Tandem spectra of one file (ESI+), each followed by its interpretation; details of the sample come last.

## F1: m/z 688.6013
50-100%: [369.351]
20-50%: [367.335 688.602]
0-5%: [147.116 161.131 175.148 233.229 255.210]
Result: [M+NH4]+ of CE 20:5, C47H74O2 (rule-based lipid annotation). It comes off at 10.5 min.
Assigned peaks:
255.210 = C19H27+
367.335 = C27H43+
369.351 = C27H45+
688.602 = C47H78NO2+ precursor

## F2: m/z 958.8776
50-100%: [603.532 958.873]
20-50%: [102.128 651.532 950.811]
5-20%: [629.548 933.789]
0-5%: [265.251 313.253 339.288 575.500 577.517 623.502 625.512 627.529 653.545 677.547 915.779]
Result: The ion is C61H116NO6+. Class: Glycerolipids. Confidence 0.92. It comes off at 10.5 min.
Assigned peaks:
339.288 = C21H39O3+
575.500 = C37H67O4+
603.532 = C39H71O4+
629.548 = C41H73O4+
958.873 = C61H116NO6+ precursor

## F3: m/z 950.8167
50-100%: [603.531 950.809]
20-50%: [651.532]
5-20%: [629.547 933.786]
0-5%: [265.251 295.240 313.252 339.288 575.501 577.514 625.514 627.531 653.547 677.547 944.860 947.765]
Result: Level 3: TG 58:7 | C61H104O6 | [M+NH4]+. It comes off at 10.5 min.
Assigned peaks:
313.252 = C22H33O+
339.288 = C21H39O3+
575.501 = C37H67O4+
603.531 = C39H71O4+
629.547 = C41H73O4+
651.532 = C43H71O4+
653.547 = C43H73O4+
677.547 = C45H73O4+
933.786 = C61H105O6+ (NH3 lost)
950.809 = C61H108NO6+ precursor

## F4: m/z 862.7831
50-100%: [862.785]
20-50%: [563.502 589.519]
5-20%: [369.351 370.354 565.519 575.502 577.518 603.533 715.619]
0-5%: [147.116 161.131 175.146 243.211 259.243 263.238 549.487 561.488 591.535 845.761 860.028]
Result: Level 3: TG 51:2 | C54H100O6 | [M+NH4]+. It comes off at 10.6 min.
Assigned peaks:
369.351 = C27H45+
561.488 = C36H65O4+
563.502 = C36H67O4+
565.519 = C36H69O4+
575.502 = C37H67O4+
577.518 = C37H69O4+
589.519 = C38H69O4+
591.535 = C38H71O4+
603.533 = C39H71O4+
845.761 = C54H101O6+ (NH3 lost)
862.785 = C54H104NO6+ precursor

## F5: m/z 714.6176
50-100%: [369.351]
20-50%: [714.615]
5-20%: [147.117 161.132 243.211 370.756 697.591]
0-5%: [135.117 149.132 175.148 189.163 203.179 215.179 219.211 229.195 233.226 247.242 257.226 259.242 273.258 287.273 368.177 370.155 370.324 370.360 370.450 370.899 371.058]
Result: Level 3: CE 22:6 | C49H76O2 | [M+NH4]+. Double-bond position and branching are not determined. It comes off at 10.5 min.
Assigned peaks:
135.117 = C10H15+
147.117 = C11H15+
161.132 = C12H17+
175.148 = C13H19+
233.226 = C17H29+
243.211 = C18H27+
257.226 = C19H29+
259.242 = C19H31+
287.273 = C21H35+
369.351 = C27H45+
697.591 = C49H77O2+ (NH3 lost)
714.615 = C49H80NO2+ precursor

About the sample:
Organism or sample type: Mus musculus
Run details: treatment: maternal Western high-fat diet, no BPA; time: 10 months; material: plasma
Dataset: Metabolomics Workbench ST000670 - GNPS - Exposure to high fat diets and bisphenol
